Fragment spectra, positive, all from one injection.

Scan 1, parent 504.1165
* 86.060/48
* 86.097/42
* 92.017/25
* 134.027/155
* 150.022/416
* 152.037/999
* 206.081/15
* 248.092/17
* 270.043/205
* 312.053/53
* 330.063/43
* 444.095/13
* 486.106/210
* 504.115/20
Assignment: Formula C20H16F3N9O2S ([M+H]+), rings plus double bonds: 16. No structure assigned. RT = 214 s.
Peaks:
  m/z 86.060 C4H8NO+
  m/z 86.097 C5H12N+
  m/z 330.063 C12H11F3N5OS+
  m/z 486.106 C20H15F3N9OS+ (loss of H2O)
  m/z 504.115 C20H17F3N9O2S+ precursor

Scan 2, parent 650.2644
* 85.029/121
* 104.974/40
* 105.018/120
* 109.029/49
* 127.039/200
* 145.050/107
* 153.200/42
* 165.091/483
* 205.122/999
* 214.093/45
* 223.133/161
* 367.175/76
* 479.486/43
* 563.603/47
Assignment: Likely formula C28H40O16 ([M+NH4]+, ion C28H44NO16+). RT = 215 s.
Peaks:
  m/z 85.029 C4H5O2+
  m/z 105.018 C3H5O4+
  m/z 109.029 C6H5O2+
  m/z 127.039 C6H7O3+
  m/z 145.050 C6H9O4+
  m/z 165.091 C10H13O2+
  m/z 205.122 C13H17O2+
  m/z 214.093 C6H16NO7+
  m/z 223.133 C13H19O3+
  m/z 367.175 C19H27O7+

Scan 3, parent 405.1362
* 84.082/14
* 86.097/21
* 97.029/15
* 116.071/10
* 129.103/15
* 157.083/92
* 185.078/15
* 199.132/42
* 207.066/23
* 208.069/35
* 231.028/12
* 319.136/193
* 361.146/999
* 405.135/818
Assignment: Likely formula C15H26O11 ([M+Na]+, ion C15H26NaO11+). RT = 219 s.
Peaks:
  m/z 157.083 C6H14NaO3+
  m/z 199.132 C11H19O3+
  m/z 319.136 C12H24NaO8+ (loss of C3H2O3)
  m/z 361.146 C14H26NaO9+ (loss of CO2)
  m/z 405.135 C15H26NaO11+ precursor

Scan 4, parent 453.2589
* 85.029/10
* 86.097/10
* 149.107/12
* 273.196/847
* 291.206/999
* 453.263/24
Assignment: Likely formula C23H36N2O7 ([M+H]+, ion C23H37N2O7+). Likely class: Fatty Acyls. RT = 219 s.
Peaks:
  m/z 273.196 C17H25N2O+
  m/z 291.206 C17H27N2O2+
  m/z 453.263 C23H37N2O7+ precursor
Structure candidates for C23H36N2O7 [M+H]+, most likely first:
  CC(CCCCCC(=O)N1CCCC1c1cccnc1)OC1OC(CO)C(O)C(O)C1O (in silico), p=15%
  CCCCCC(CC(=O)N1CCCC1c1cccnc1)OC1OC(CO)C(O)C(O)C1O (in silico), p=5%
  other, p=80%

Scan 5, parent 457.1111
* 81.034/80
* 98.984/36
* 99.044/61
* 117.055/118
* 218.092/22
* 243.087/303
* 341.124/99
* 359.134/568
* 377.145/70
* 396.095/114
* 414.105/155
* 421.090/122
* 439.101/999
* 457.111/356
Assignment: flavin mononucleotide, C17H21N4O9P, [M+H]+, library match (level 2). SMILES Cc1cc2nc3c(=O)[nH]c(=O)nc-3n(CC(O)C(O)C(O)COP(=O)(O)O)c2cc1C. Class: Flavin nucleotides. RT = 220 s.
Peaks:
  m/z 81.034 C5H5O+
  m/z 98.984 H4O4P+
  m/z 99.044 C5H7O2+
  m/z 117.055 C5H9O3+
  m/z 359.134 C17H19N4O5+ (loss of H3PO4)
  m/z 377.145 C17H21N4O6+ (loss of HPO3)
  m/z 396.095 C16H19N3O7P+ (loss of CH3NO2)
  m/z 414.105 C16H21N3O8P+ (loss of HNCO)
  m/z 421.090 C17H18N4O7P+ (loss of 2 H2O)
  m/z 439.101 C17H20N4O8P+ (loss of H2O)
  m/z 457.111 C17H22N4O9P+ precursor

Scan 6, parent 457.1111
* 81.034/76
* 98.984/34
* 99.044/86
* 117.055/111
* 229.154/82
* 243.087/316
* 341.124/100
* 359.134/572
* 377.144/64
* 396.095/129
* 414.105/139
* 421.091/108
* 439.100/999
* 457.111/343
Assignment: Level 2: flavin mononucleotide | C17H21N4O9P | [M+H]+ | Cc1cc2nc3c(=O)[nH]c(=O)nc-3n(CC(O)C(O)C(O)COP(=O)(O)O)c2cc1C. (Nucleosides, nucleotides, and analogues / Flavin nucleotides). RT = 221 s.
Peaks:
  m/z 81.034 C5H5O+
  m/z 98.984 H4O4P+
  m/z 99.044 C5H7O2+
  m/z 117.055 C5H9O3+
  m/z 359.134 C17H19N4O5+ (loss of H3PO4)
  m/z 377.144 C17H21N4O6+ (loss of HPO3)
  m/z 396.095 C16H19N3O7P+ (loss of CH3NO2)
  m/z 414.105 C16H21N3O8P+ (loss of HNCO)
  m/z 421.091 C17H18N4O7P+ (loss of 2 H2O)
  m/z 439.100 C17H20N4O8P+ (loss of H2O)
  m/z 457.111 C17H22N4O9P+ precursor

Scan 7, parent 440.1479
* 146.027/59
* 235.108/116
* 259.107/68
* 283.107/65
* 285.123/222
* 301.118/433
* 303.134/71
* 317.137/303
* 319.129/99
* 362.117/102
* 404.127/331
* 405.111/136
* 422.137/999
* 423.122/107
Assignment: Likely formula C19H25N3O7S ([M+H]+, ion C19H26N3O7S+). RT = 222 s.
Peaks:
  m/z 146.027 C5H8NO2S+
  m/z 235.108 C12H15N2O3+
  m/z 259.107 C14H15N2O3+
  m/z 283.107 C16H15N2O3+
  m/z 285.123 C16H17N2O3+
  m/z 301.118 C16H17N2O4+
  m/z 303.134 C16H19N2O4+
  m/z 317.137 C16H19N3O4+•
  m/z 319.129 C16H19N2O5+
  m/z 362.117 C17H20N3O4S+ (loss of C2H6O3)
  m/z 404.127 C19H22N3O5S+ (loss of 2 H2O)
  m/z 405.111 C19H21N2O6S+ (loss of H2O + NH3)
  m/z 422.137 C19H24N3O6S+ (loss of H2O)
  m/z 423.122 C19H23N2O7S+ (loss of NH3)

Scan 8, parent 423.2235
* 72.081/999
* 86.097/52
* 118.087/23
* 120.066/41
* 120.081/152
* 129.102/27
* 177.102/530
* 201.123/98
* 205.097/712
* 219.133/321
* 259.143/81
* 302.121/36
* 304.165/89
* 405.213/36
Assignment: Likely formula C20H30N4O6 ([M+H]+, ion C20H31N4O6+). Likely class: Polypeptides. RT = 222 s.
Peaks:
  m/z 72.081 C4H10N+
  m/z 86.097 C5H12N+
  m/z 120.066 C4H10NO3+
  m/z 120.081 C8H10N+
  m/z 177.102 C10H13N2O+
  m/z 201.123 C9H17N2O3+
  m/z 205.097 C11H13N2O2+
  m/z 219.133 C9H19N2O4+
  m/z 259.143 C15H19N2O2+
  m/z 304.165 C16H22N3O3+
Structure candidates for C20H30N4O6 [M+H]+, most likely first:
  CC(C)C(NC(=O)C(Cc1ccccc1)NC(=O)CN)C(=O)NC(C(=O)O)C(C)O (in silico), p=13%
  other, p=87%

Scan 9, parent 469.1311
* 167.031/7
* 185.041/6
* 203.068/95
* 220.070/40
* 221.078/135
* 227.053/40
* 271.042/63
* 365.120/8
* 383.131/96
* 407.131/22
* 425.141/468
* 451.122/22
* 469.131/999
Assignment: Likely formula C19H26O12 ([M+Na]+, ion C19H26NaO12+). RT = 223 s.
Peaks:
  m/z 203.068 C10H12NaO3+
  m/z 221.078 C10H14NaO4+
  m/z 227.053 C8H12NaO6+
  m/z 271.042 C9H12NaO8+
  m/z 383.131 C16H24NaO9+ (loss of C3H2O3)
  m/z 407.131 C18H24NaO9+ (loss of CH2O3)
  m/z 425.141 C18H26NaO10+ (loss of CO2)
  m/z 451.122 C19H24NaO11+ (loss of H2O)
  m/z 469.131 C19H26NaO12+ precursor

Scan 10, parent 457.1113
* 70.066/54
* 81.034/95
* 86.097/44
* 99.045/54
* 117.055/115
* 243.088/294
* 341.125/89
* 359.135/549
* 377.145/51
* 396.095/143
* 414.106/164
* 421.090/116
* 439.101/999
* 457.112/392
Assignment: C17H21N4O9P, [M+H]+: flavin mononucleotide or an isomer (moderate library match). Cc1cc2nc3c(=O)[nH]c(=O)nc-3n(CC(O)C(O)C(O)COP(=O)(O)O)c2cc1C. Compound class: Nucleosides, nucleotides, and analogues > Flavin nucleotides. RT = 223 s.
Peaks:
  m/z 70.066 C4H8N+
  m/z 81.034 C5H5O+
  m/z 99.045 C5H7O2+
  m/z 117.055 C5H9O3+
  m/z 243.088 C12H11N4O2+
  m/z 341.125 C15H22N2O5P+
  m/z 359.135 C17H19N4O5+ (loss of H3PO4)
  m/z 377.145 C17H21N4O6+ (loss of HPO3)
  m/z 396.095 C16H19N3O7P+ (loss of CH3NO2)
  m/z 414.106 C16H21N3O8P+ (loss of HNCO)
  m/z 421.090 C17H18N4O7P+ (loss of 2 H2O)
  m/z 439.101 C17H20N4O8P+ (loss of H2O)
  m/z 457.112 C17H22N4O9P+ precursor

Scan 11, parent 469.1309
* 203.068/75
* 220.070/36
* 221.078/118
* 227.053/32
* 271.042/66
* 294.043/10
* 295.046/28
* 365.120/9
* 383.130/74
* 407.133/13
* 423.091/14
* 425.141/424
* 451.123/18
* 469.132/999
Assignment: Likely formula C19H26O12 ([M+Na]+, ion C19H26NaO12+). RT = 224 s.
Peaks:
  m/z 203.068 C10H12NaO3+
  m/z 221.078 C10H14NaO4+
  m/z 227.053 C8H12NaO6+
  m/z 271.042 C9H12NaO8+
  m/z 425.141 C18H26NaO10+ (loss of CO2)
  m/z 469.132 C19H26NaO12+ precursor

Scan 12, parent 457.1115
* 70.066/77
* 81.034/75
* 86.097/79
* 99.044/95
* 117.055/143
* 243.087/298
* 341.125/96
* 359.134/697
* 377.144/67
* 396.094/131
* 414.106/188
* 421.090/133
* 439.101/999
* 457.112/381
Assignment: C17H21N4O9P, [M+H]+: flavin mononucleotide or an isomer (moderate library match). Cc1cc2nc3c(=O)[nH]c(=O)nc-3n(CC(O)C(O)C(O)COP(=O)(O)O)c2cc1C. Class: Nucleosides, nucleotides, and analogues / Flavin nucleotides. RT = 224 s.
Peaks:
  m/z 70.066 C4H8N+
  m/z 81.034 C5H5O+
  m/z 99.044 C5H7O2+
  m/z 117.055 C5H9O3+
  m/z 359.134 C17H19N4O5+ (loss of H3PO4)
  m/z 414.106 C16H21N3O8P+ (loss of HNCO)
  m/z 421.090 C17H18N4O7P+ (loss of 2 H2O)
  m/z 439.101 C17H20N4O8P+ (loss of H2O)
  m/z 457.112 C17H22N4O9P+ precursor

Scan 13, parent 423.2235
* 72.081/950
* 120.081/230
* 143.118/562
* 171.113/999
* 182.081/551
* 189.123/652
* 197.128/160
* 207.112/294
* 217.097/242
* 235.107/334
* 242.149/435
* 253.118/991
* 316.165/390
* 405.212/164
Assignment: Likely formula C20H30N4O6 ([M+H]+, ion C20H31N4O6+). Likely class: Polypeptides. RT = 226 s.
Peaks:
  m/z 72.081 C4H10N+
  m/z 120.081 C8H10N+
  m/z 143.118 C7H15N2O+
  m/z 171.113 C8H15N2O2+
  m/z 182.081 C9H12NO3+
  m/z 189.123 C8H17N2O3+
  m/z 197.128 C10H17N2O2+
  m/z 207.112 C11H15N2O2+
  m/z 217.097 C12H13N2O2+
  m/z 235.107 C12H15N2O3+
  m/z 242.149 C11H20N3O3+
  m/z 253.118 C12H17N2O4+
  m/z 316.165 C17H22N3O3+
  m/z 405.212 C20H29N4O5+ (loss of H2O)

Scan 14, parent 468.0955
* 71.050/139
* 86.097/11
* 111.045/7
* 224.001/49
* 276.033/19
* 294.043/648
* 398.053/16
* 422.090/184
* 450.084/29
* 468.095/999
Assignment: The ion is best explained as C20H22NO10S+. RT = 227 s.
Peaks:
  m/z 71.050 C4H7O+
  m/z 224.001 C9H6NO4S+
  m/z 294.043 C13H12NO5S+
  m/z 422.090 C19H20NO8S+ (loss of CH2O2)
  m/z 450.084 C20H20NO9S+ (loss of H2O)
  m/z 468.095 C20H22NO10S+ precursor

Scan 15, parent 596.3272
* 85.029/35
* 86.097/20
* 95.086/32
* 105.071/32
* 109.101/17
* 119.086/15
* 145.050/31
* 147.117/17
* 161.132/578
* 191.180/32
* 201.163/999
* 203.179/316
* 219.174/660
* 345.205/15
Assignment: Likely formula C27H46O13 ([M+NH4]+, ion C27H50NO13+). Likely class: Prenol lipids. RT = 228 s.
Peaks:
  m/z 161.132 C12H17+
  m/z 201.163 C15H21+
  m/z 203.179 C15H23+
  m/z 219.174 C15H23O+

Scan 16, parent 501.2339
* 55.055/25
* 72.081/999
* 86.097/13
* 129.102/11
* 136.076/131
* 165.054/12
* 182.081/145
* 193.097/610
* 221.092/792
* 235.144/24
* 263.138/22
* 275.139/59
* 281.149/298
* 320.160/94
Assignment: Likely formula C25H32N4O7 ([M+H]+, ion C25H33N4O7+). RT = 228 s.
Peaks:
  m/z 72.081 C4H10N+
  m/z 136.076 C8H10NO+
  m/z 182.081 C9H12NO3+
  m/z 193.097 C10H13N2O2+
  m/z 221.092 C11H13N2O3+
  m/z 275.139 C15H19N2O3+
  m/z 281.149 C14H21N2O4+
  m/z 320.160 C16H22N3O4+
Structure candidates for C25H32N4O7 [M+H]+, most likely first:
  CC(C)C(NC(=O)C(Cc1ccc(O)cc1)NC(=O)CN)C(=O)NC(Cc1ccc(O)cc1)C(=O)O (in silico), p=22%
  other, p=78%

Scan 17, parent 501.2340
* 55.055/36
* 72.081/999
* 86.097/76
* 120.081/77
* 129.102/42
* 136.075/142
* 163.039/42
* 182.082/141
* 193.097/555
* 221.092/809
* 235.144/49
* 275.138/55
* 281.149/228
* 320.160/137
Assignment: Likely formula C25H32N4O7 ([M+H]+, ion C25H33N4O7+). RT = 229 s.
Peaks:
  m/z 72.081 C4H10N+
  m/z 86.097 C5H12N+
  m/z 120.081 C8H10N+
  m/z 129.102 C6H13N2O+
  m/z 136.075 C8H10NO+
  m/z 163.039 C9H7O3+
  m/z 182.082 C9H12NO3+
  m/z 193.097 C10H13N2O2+
  m/z 221.092 C11H13N2O3+
  m/z 235.144 C13H19N2O2+
  m/z 281.149 C14H21N2O4+
  m/z 320.160 C16H22N3O4+
Structure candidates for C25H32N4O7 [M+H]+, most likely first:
  CC(C)C(NC(=O)C(Cc1ccc(O)cc1)NC(=O)CN)C(=O)NC(Cc1ccc(O)cc1)C(=O)O (in silico), p=22%
  other, p=78%

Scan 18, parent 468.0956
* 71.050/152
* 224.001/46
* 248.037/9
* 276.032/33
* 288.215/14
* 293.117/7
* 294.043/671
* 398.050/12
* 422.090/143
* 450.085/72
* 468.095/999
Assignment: Precursor ion composition C20H22NO10S+; no structure assigned. RT = 229 s.
Peaks:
  m/z 71.050 C4H7O+
  m/z 224.001 C9H6NO4S+
  m/z 276.032 C13H10NO4S+
  m/z 294.043 C13H12NO5S+
  m/z 422.090 C19H20NO8S+ (loss of CH2O2)
  m/z 450.085 C20H20NO9S+ (loss of H2O)
  m/z 468.095 C20H22NO10S+ precursor

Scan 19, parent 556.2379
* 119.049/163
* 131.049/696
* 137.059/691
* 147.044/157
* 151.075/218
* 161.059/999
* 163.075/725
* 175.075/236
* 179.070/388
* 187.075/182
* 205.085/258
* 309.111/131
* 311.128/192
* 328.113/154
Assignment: Ion formula C26H38NO12+; adduct and structure open. RT = 230 s.
Peaks:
  m/z 119.049 C8H7O+
  m/z 131.049 C9H7O+
  m/z 137.059 C8H9O2+
  m/z 147.044 C9H7O2+
  m/z 151.075 C9H11O2+
  m/z 161.059 C10H9O2+
  m/z 163.075 C10H11O2+
  m/z 175.075 C11H11O2+
  m/z 179.070 C10H11O3+
  m/z 187.075 C12H11O2+
  m/z 205.085 C12H13O3+

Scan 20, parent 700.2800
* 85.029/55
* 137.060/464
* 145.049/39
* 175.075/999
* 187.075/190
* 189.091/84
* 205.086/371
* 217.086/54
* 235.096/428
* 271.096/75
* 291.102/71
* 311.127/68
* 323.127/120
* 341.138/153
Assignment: Neutral formula C32H42O16 ([M+NH4]+); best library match Pinoresinol diglucoside, SMILES COc1cc(C2OCC3C(c4ccc(OC5OC(CO)C(O)C(O)C5O)c(OC)c4)OCC23)ccc1OC1OC(CO)C(O)C(O)C1O. No standard was run, so an isomer is possible. Belongs to Lignans, neolignans and related compounds / Lignan glycosides. RT = 233 s.
Peaks:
  m/z 85.029 C4H5O2+
  m/z 137.060 C8H9O2+
  m/z 175.075 C11H11O2+
  m/z 187.075 C12H11O2+
  m/z 189.091 C12H13O2+
  m/z 205.086 C12H13O3+
  m/z 217.086 C13H13O3+
  m/z 235.096 C13H15O4+
  m/z 271.096 C16H15O4+
  m/z 291.102 C19H15O3+
  m/z 323.127 C20H19O4+
  m/z 341.138 C20H21O5+

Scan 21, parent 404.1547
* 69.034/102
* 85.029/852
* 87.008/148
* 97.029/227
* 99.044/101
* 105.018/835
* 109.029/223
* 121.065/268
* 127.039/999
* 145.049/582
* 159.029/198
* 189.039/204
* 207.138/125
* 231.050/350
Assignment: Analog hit: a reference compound | Cc1cc(OC2OC(COC(=O)CC(=O)O)C(O)C(O)C2O)c(C(C)C)cc1O | [M+NH4]+ | delta -28.0313 | -C2H4. So [M+NH4]+ of C17H22O10. The scaffold is a hypothesis. RT = 236 s.
Peaks:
  m/z 69.034 C4H5O+
  m/z 85.029 C4H5O2+
  m/z 87.008 C3H3O3+
  m/z 97.029 C5H5O2+
  m/z 99.044 C5H7O2+
  m/z 105.018 C3H5O4+
  m/z 109.029 C6H5O2+
  m/z 121.065 C8H9O+
  m/z 127.039 C6H7O3+
  m/z 145.049 C6H9O4+
  m/z 159.029 C6H7O5+
  m/z 189.039 C7H9O6+
  m/z 231.050 C9H11O7+

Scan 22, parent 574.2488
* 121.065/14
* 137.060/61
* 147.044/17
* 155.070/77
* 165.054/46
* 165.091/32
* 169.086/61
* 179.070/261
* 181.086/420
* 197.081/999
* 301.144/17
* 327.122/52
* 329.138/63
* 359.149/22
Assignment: Likely formula C26H36O13 ([M+NH4]+, ion C26H40NO13+). RT = 237 s.
Peaks:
  m/z 137.060 C8H9O2+
  m/z 155.070 C8H11O3+
  m/z 165.054 C9H9O3+
  m/z 169.086 C9H13O3+
  m/z 179.070 C10H11O3+
  m/z 181.086 C10H13O3+
  m/z 197.081 C10H13O4+

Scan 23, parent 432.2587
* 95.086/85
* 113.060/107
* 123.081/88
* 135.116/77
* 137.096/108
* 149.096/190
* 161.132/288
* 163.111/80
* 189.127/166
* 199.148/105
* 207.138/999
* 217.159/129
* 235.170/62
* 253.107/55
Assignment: Likely formula C21H34O8 ([M+NH4]+, ion C21H38NO8+). RT = 238 s.
Peaks:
  m/z 95.086 C7H11+
  m/z 113.060 C6H9O2+
  m/z 123.081 C8H11O+
  m/z 135.116 C10H15+
  m/z 137.096 C9H13O+
  m/z 149.096 C10H13O+
  m/z 161.132 C12H17+
  m/z 163.111 C11H15O+
  m/z 189.127 C13H17O+
  m/z 199.148 C15H19+
  m/z 207.138 C13H19O2+
  m/z 217.159 C15H21O+
  m/z 235.170 C15H23O2+

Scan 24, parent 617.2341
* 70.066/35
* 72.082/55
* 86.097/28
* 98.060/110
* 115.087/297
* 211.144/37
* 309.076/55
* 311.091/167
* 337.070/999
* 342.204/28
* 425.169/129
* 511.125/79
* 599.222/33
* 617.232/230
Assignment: C32H34FN6O4S+ fits the precursor and fragments; [M+H]+ of C32H33FN6O4S. Structure not assigned. RT = 242 s.
Peaks:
  m/z 72.082 C4H10N+
  m/z 98.060 C5H8NO+
  m/z 115.087 C5H11N2O+
  m/z 309.076 C11H13N6O3S+
  m/z 337.070 C20H14FO2S+
  m/z 617.232 C32H34FN6O4S+ precursor

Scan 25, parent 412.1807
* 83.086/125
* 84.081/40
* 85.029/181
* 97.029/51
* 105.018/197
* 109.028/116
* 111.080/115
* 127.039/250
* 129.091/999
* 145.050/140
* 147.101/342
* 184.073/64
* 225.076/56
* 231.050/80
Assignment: Likely formula C16H26O11 ([M+NH4]+, ion C16H30NO11+). RT = 244 s.
Peaks:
  m/z 83.086 C6H11+
  m/z 85.029 C4H5O2+
  m/z 97.029 C5H5O2+
  m/z 105.018 C3H5O4+
  m/z 109.028 C6H5O2+
  m/z 111.080 C7H11O+
  m/z 127.039 C6H7O3+
  m/z 129.091 C7H13O2+
  m/z 145.050 C6H9O4+
  m/z 147.101 C7H15O3+
  m/z 225.076 C11H13O5+

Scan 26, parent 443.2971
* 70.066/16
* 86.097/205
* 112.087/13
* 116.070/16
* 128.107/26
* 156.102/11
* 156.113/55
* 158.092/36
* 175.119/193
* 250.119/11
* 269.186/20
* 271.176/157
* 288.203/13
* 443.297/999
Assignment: Likely formula C20H38N6O5 ([M+H]+, ion C20H39N6O5+). RT = 244 s.
Peaks:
  m/z 70.066 C4H8N+
  m/z 86.097 C5H12N+
  m/z 112.087 C5H10N3+
  m/z 116.070 C5H10NO2+
  m/z 128.107 C7H14NO+
  m/z 156.102 C8H14NO2+
  m/z 156.113 C7H14N3O+
  m/z 158.092 C6H12N3O2+
  m/z 175.119 C6H15N4O2+
  m/z 269.186 C14H25N2O3+
  m/z 271.176 C12H23N4O3+
  m/z 288.203 C12H26N5O3+
  m/z 443.297 C20H39N6O5+ precursor
Structure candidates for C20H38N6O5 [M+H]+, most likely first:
  Leupeptin acid, CC(=O)NC(CC(C)C)C(=O)NC(CC(C)C)C(=O)NC(CCCN=C(N)N)C(=O)O, p=30%
  other, p=70%

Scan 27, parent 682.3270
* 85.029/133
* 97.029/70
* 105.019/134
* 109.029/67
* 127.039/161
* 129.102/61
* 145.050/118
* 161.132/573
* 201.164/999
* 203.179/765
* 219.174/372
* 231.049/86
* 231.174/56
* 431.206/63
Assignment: Likely formula C30H48O16 ([M+NH4]+, ion C30H52NO16+). RT = 244 s.
Peaks:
  m/z 85.029 C4H5O2+
  m/z 97.029 C5H5O2+
  m/z 105.019 C3H5O4+
  m/z 109.029 C6H5O2+
  m/z 127.039 C6H7O3+
  m/z 145.050 C6H9O4+
  m/z 161.132 C12H17+
  m/z 201.164 C15H21+
  m/z 203.179 C15H23+
  m/z 219.174 C15H23O+
  m/z 231.174 C16H23O+

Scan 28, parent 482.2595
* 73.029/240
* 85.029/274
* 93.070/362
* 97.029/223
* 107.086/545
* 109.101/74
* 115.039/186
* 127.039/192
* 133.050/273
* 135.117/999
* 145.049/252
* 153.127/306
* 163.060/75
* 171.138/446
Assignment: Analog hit: [(1S,5R)-6,6-Dimethylbicyclo[3.1.1]hept-2-en-2-yl]methyl 6-O-alpha-L-arabinopyranosyl-beta-D-glucopyranoside | CC1(C)C2CC=C(COC3OC(COC4OCC(O)C(O)C4O)C(O)C(O)C3O)C1C2 | [M+NH4]+ | delta +18.0106 | +H2O. Ion formula C21H40NO11+. The scaffold is a hypothesis. RT = 244 s.
Peaks:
  m/z 73.029 C3H5O2+
  m/z 85.029 C4H5O2+
  m/z 93.070 C7H9+
  m/z 97.029 C5H5O2+
  m/z 107.086 C8H11+
  m/z 115.039 C5H7O3+
  m/z 127.039 C6H7O3+
  m/z 133.050 C5H9O4+
  m/z 135.117 C10H15+
  m/z 145.049 C6H9O4+
  m/z 153.127 C10H17O+
  m/z 163.060 C6H11O5+
  m/z 171.138 C10H19O2+

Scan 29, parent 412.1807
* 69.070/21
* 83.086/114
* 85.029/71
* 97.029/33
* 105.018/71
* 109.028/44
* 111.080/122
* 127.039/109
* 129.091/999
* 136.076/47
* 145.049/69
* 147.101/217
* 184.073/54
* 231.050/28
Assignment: Likely formula C16H26O11 ([M+NH4]+, ion C16H30NO11+). RT = 245 s.
Peaks:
  m/z 83.086 C6H11+
  m/z 85.029 C4H5O2+
  m/z 105.018 C3H5O4+
  m/z 109.028 C6H5O2+
  m/z 111.080 C7H11O+
  m/z 127.039 C6H7O3+
  m/z 129.091 C7H13O2+
  m/z 145.049 C6H9O4+
  m/z 147.101 C7H15O3+

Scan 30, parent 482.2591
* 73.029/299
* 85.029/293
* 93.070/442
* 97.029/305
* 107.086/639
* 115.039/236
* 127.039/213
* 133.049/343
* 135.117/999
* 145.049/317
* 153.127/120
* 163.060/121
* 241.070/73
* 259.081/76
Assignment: Level 3: related to the [M+NH4]+ ion of [(1S,5R)-6,6-Dimethylbicyclo[3.1.1]hept-2-en-2-yl]methyl 6-O-alpha-L-arabinopyranosyl-beta-D-glucopyranoside, CC1(C)C2CC=C(COC3OC(COC4OCC(O)C(O)C4O)C(O)C(O)C3O)C1C2, with +H2O (+18.0106 Da). Ion formula C21H40NO11+. The scaffold is a hypothesis. RT = 247 s.
Peaks:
  m/z 73.029 C3H5O2+
  m/z 85.029 C4H5O2+
  m/z 93.070 C7H9+
  m/z 97.029 C5H5O2+
  m/z 107.086 C8H11+
  m/z 115.039 C5H7O3+
  m/z 127.039 C6H7O3+
  m/z 133.049 C5H9O4+
  m/z 135.117 C10H15+
  m/z 145.049 C6H9O4+
  m/z 153.127 C10H17O+
  m/z 163.060 C6H11O5+
  m/z 241.070 C11H13O6+
  m/z 259.081 C11H15O7+

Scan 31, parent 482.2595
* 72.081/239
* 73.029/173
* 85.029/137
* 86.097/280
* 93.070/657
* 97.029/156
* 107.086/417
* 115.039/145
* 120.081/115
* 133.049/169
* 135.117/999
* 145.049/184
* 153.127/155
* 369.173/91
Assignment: Ion formula C21H40NO11+; adduct and structure open. Likely class: Prenol lipids. RT = 248 s.
Peaks:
  m/z 73.029 C3H5O2+
  m/z 85.029 C4H5O2+
  m/z 93.070 C7H9+
  m/z 97.029 C5H5O2+
  m/z 107.086 C8H11+
  m/z 115.039 C5H7O3+
  m/z 133.049 C5H9O4+
  m/z 135.117 C10H15+
  m/z 145.049 C6H9O4+
  m/z 153.127 C10H17O+

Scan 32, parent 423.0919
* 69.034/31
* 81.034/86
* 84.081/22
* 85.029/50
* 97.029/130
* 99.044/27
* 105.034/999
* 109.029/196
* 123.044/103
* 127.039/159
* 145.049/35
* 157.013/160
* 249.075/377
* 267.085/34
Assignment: Likely formula C19H18O11 ([M+H]+, ion C19H19O11+). Likely class: Organooxygen compounds. RT = 249 s.
Peaks:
  m/z 81.034 C5H5O+
  m/z 85.029 C4H5O2+
  m/z 97.029 C5H5O2+
  m/z 105.034 C7H5O+
  m/z 109.029 C6H5O2+
  m/z 123.044 C7H7O2+
  m/z 127.039 C6H7O3+
  m/z 157.013 C6H5O5+
  m/z 249.075 C13H13O5+
Structure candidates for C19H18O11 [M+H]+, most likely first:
  O=C(OCC1OC(Oc2c(C(=O)O)occc2=O)C(O)C(O)C1O)c1ccccc1 (in silico), p=20%
  other, p=80%

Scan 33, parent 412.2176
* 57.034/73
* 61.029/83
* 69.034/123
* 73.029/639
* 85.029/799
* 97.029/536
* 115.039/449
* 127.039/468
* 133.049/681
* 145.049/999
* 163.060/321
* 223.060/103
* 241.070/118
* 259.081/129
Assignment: Putatively 3-Hexenylvicianoside (C17H30O10, [M+NH4]+): CCC=CCCOC1OC(COC2OCC(O)C(O)C2O)C(O)C(O)C1O Isomers are not excluded. Belongs to Fatty Acyls. RT = 249 s.
Peaks:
  m/z 57.034 C3H5O+
  m/z 61.029 C2H5O2+
  m/z 69.034 C4H5O+
  m/z 73.029 C3H5O2+
  m/z 85.029 C4H5O2+
  m/z 97.029 C5H5O2+
  m/z 115.039 C5H7O3+
  m/z 127.039 C6H7O3+
  m/z 133.049 C5H9O4+
  m/z 145.049 C6H9O4+
  m/z 163.060 C6H11O5+
  m/z 223.060 C11H11O5+

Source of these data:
Species named by the depositors: Viridiplantae
Mass spectrometer: Orbitrap Fusion
Study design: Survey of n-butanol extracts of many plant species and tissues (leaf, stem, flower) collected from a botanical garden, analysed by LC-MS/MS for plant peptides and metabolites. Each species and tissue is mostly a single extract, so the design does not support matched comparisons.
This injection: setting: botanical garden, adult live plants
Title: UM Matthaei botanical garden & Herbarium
